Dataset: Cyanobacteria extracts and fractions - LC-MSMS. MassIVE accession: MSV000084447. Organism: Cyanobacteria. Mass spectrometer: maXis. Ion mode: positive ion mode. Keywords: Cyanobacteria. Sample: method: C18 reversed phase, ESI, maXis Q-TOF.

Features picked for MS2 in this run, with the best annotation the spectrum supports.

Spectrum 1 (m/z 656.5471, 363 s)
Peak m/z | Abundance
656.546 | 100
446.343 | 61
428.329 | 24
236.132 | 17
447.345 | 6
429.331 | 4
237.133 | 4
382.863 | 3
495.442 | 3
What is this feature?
Ion C38H74NO7+, likely [M+H]+ of C38H73NO7; structure open. Likely class: Glycerolipids. Estimated probability 0.90.
Peak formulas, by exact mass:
- 446.343: C24H48NO6+
- 495.442: C31H59O4+
- 656.546: precursor

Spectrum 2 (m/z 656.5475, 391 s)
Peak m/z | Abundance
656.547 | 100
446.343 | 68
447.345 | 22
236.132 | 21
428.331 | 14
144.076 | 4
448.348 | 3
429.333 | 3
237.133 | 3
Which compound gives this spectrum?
Ion C38H74NO7+, likely [M+H]+ of C38H73NO7; structure open. Likely class: Glycerolipids. Estimated probability 0.90.
Peak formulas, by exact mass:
- 446.343: C24H48NO6+
- 656.547: precursor

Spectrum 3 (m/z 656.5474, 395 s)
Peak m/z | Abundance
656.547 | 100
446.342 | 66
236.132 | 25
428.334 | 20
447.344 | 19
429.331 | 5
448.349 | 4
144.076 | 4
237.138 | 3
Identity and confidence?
Ion C38H74NO7+, likely [M+H]+ of C38H73NO7; structure open. Likely class: Glycerolipids. Estimated probability 0.90.
Peak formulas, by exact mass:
- 428.334: C24H46NO5+
- 446.342: C24H48NO6+
- 656.547: precursor

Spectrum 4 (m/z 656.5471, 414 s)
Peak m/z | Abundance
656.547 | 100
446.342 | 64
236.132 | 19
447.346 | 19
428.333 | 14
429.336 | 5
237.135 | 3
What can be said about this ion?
Ion C38H74NO7+, likely [M+H]+ of C38H73NO7; structure open. Likely class: Glycerolipids. Estimated probability 0.90.
Peak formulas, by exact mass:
- 428.333: C24H46NO5+
- 446.342: C24H48NO6+
- 656.547: precursor

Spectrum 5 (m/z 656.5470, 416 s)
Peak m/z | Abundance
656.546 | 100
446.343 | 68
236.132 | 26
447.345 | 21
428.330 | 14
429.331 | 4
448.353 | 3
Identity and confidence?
Ion C38H74NO7+, likely [M+H]+ of C38H73NO7; structure open. Likely class: Glycerolipids. Estimated probability 0.90.
Peak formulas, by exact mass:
- 446.343: C24H48NO6+
- 656.546: precursor

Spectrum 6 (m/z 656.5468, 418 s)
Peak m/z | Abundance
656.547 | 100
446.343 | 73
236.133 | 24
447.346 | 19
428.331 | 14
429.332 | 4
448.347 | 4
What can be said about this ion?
Ion C38H74NO7+, likely [M+H]+ of C38H73NO7; structure open. Likely class: Glycerolipids. Estimated probability 0.90.
Peak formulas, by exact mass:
- 446.343: C24H48NO6+
- 656.547: precursor

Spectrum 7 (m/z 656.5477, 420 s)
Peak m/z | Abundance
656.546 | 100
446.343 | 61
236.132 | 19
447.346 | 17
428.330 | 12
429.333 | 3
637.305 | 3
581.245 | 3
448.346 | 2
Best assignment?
Ion C38H74NO7+, likely [M+H]+ of C38H73NO7; structure open. Likely class: Glycerolipids. Estimated probability 0.90.
Peak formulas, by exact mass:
- 446.343: C24H48NO6+
- 656.546: precursor

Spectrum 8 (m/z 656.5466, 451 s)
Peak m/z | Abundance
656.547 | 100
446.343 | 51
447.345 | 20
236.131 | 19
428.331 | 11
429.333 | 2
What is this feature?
Ion C38H74NO7+, likely [M+H]+ of C38H73NO7; structure open. Likely class: Glycerolipids. Estimated probability 0.90.
Peak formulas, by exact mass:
- 236.131: C13H18NO3+
- 446.343: C24H48NO6+
- 656.547: precursor

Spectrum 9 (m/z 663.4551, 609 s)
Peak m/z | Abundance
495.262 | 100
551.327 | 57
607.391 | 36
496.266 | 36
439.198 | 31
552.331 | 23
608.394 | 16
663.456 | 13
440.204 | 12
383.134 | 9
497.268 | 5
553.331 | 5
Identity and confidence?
The ion is C42H64O4P+. Likely class: Organic phosphoric acids and derivatives. Estimated probability 0.95.
Peak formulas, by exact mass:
- 439.198: C26H32O4P+
- 495.262: C30H40O4P+
- 551.327: C34H48O4P+
- 607.391: C38H56O4P+ loss of C4H8
- 663.456: precursor
